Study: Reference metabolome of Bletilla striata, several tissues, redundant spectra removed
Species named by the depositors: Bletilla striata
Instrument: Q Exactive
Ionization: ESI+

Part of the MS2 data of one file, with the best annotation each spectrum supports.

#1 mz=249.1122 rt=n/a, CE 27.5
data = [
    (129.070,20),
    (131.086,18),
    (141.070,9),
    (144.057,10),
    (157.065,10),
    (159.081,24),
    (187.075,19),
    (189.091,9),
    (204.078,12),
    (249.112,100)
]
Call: Ion formula C14H17O4+; adduct and structure open.
Fragment ions: 129.070 = C10H9+ | 131.086 = C10H11+ | 141.070 = C11H9+ | 144.057 = C10H8O+• | 157.065 = C11H9O+ | 159.081 = C11H11O+ | 187.075 = C12H11O2+ | 189.091 = C12H13O2+ | 204.078 = C12H12O3+• | 249.112 = precursor

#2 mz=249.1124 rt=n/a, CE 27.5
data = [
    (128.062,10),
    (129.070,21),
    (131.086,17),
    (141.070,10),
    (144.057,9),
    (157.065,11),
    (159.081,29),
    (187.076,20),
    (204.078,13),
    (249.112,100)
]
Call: Ion formula C14H17O4+; adduct and structure open.
Fragment ions: 128.062 = C10H8+• | 129.070 = C10H9+ | 131.086 = C10H11+ | 141.070 = C11H9+ | 144.057 = C10H8O+• | 157.065 = C11H9O+ | 159.081 = C11H11O+ | 187.076 = C12H11O2+ | 204.078 = C12H12O3+• | 249.112 = precursor

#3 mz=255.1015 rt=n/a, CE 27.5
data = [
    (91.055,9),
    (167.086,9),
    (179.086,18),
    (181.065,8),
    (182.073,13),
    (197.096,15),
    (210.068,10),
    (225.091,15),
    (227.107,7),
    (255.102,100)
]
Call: Ion formula C16H15O3+; adduct and structure open.
Fragment ions: 91.055 = C7H7+ | 167.086 = C13H11+ | 179.086 = C14H11+ | 181.065 = C13H9O+ | 182.073 = C13H10O+• | 197.096 = C14H13O+ | 210.068 = C14H10O2+• | 225.091 = C15H13O2+ | 227.107 = C15H15O2+ | 255.102 = precursor

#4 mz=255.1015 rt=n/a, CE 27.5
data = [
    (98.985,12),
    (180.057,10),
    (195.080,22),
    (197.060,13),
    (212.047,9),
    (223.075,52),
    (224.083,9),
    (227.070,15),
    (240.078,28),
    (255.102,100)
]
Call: Ion formula C16H15O3+; adduct and structure open.
Fragment ions: 180.057 = C13H8O+• | 195.080 = C14H11O+ | 197.060 = C13H9O2+ | 212.047 = C13H8O3+• | 223.075 = C15H11O2+ | 224.083 = C15H12O2+• | 227.070 = C14H11O3+ | 240.078 = C15H12O3+• | 255.102 = precursor

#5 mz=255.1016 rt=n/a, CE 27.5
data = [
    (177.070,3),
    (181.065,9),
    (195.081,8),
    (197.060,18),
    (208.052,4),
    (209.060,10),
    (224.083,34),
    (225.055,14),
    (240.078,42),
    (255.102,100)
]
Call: Ion formula C16H15O3+; adduct and structure open.
Fragment ions: 177.070 = C14H9+ | 181.065 = C13H9O+ | 195.081 = C14H11O+ | 197.060 = C13H9O2+ | 209.060 = C14H9O2+ | 224.083 = C15H12O2+• | 225.055 = C14H9O3+ | 240.078 = C15H12O3+• | 255.102 = precursor

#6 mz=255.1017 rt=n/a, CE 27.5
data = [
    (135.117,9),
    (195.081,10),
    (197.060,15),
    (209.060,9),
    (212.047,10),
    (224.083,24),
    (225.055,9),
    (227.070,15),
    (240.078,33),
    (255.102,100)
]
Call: Ion formula C16H15O3+; adduct and structure open.
Fragment ions: 195.081 = C14H11O+ | 197.060 = C13H9O2+ | 209.060 = C14H9O2+ | 212.047 = C13H8O3+• | 224.083 = C15H12O2+• | 225.055 = C14H9O3+ | 227.070 = C14H11O3+ | 240.078 = C15H12O3+• | 255.102 = precursor

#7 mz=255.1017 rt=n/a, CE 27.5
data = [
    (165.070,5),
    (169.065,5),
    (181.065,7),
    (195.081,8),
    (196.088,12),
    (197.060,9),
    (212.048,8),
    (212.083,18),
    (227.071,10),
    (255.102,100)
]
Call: Ion formula C16H15O3+; adduct and structure open.
Fragment ions: 165.070 = C13H9+ | 169.065 = C12H9O+ | 181.065 = C13H9O+ | 195.081 = C14H11O+ | 196.088 = C14H12O+• | 197.060 = C13H9O2+ | 212.048 = C13H8O3+• | 212.083 = C14H12O2+• | 227.071 = C14H11O3+ | 255.102 = precursor

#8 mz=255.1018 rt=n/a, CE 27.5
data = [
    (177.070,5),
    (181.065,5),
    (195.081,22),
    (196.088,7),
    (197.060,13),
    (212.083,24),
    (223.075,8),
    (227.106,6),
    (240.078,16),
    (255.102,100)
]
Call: Ion formula C16H15O3+; adduct and structure open. Class: Phenanthrenes and derivatives.
Fragment ions: 177.070 = C14H9+ | 181.065 = C13H9O+ | 195.081 = C14H11O+ | 196.088 = C14H12O+• | 197.060 = C13H9O2+ | 212.083 = C14H12O2+• | 223.075 = C15H11O2+ | 240.078 = C15H12O3+• | 255.102 = precursor

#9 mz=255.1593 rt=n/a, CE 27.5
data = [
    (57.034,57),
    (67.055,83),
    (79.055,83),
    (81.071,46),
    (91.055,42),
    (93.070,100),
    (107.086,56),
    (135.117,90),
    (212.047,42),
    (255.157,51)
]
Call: Ion formula C14H23O4+; adduct and structure open.
Fragment ions: 57.034 = C3H5O+ | 67.055 = C5H7+ | 79.055 = C6H7+ | 81.071 = C6H9+ | 91.055 = C7H7+ | 93.070 = C7H9+ | 107.086 = C8H11+ | 135.117 = C10H15+ | 255.157 = precursor

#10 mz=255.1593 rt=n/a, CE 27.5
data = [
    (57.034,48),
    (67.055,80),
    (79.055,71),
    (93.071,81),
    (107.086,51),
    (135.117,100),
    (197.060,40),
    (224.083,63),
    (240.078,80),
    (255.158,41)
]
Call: Ion formula C14H23O4+; adduct and structure open.
Fragment ions: 57.034 = C3H5O+ | 67.055 = C5H7+ | 79.055 = C6H7+ | 93.071 = C7H9+ | 107.086 = C8H11+ | 135.117 = C10H15+ | 255.158 = precursor

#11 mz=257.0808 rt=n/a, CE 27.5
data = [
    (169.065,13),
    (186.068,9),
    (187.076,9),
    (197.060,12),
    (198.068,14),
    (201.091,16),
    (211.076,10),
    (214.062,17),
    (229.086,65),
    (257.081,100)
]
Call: Ion formula C15H13O4+; adduct and structure open.
Fragment ions: 169.065 = C12H9O+ | 186.068 = C12H10O2+• | 187.076 = C12H11O2+ | 197.060 = C13H9O2+ | 198.068 = C13H10O2+• | 201.091 = C13H13O2+ | 211.076 = C14H11O2+ | 214.062 = C13H10O3+• | 229.086 = C14H13O3+ | 257.081 = precursor

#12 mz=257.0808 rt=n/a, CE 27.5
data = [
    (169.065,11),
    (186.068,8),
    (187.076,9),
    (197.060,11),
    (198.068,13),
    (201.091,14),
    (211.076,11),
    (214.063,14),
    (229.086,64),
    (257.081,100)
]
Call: Ion formula C15H13O4+; adduct and structure open.
Fragment ions: 169.065 = C12H9O+ | 186.068 = C12H10O2+• | 187.076 = C12H11O2+ | 197.060 = C13H9O2+ | 198.068 = C13H10O2+• | 201.091 = C13H13O2+ | 211.076 = C14H11O2+ | 214.063 = C13H10O3+• | 229.086 = C14H13O3+ | 257.081 = precursor
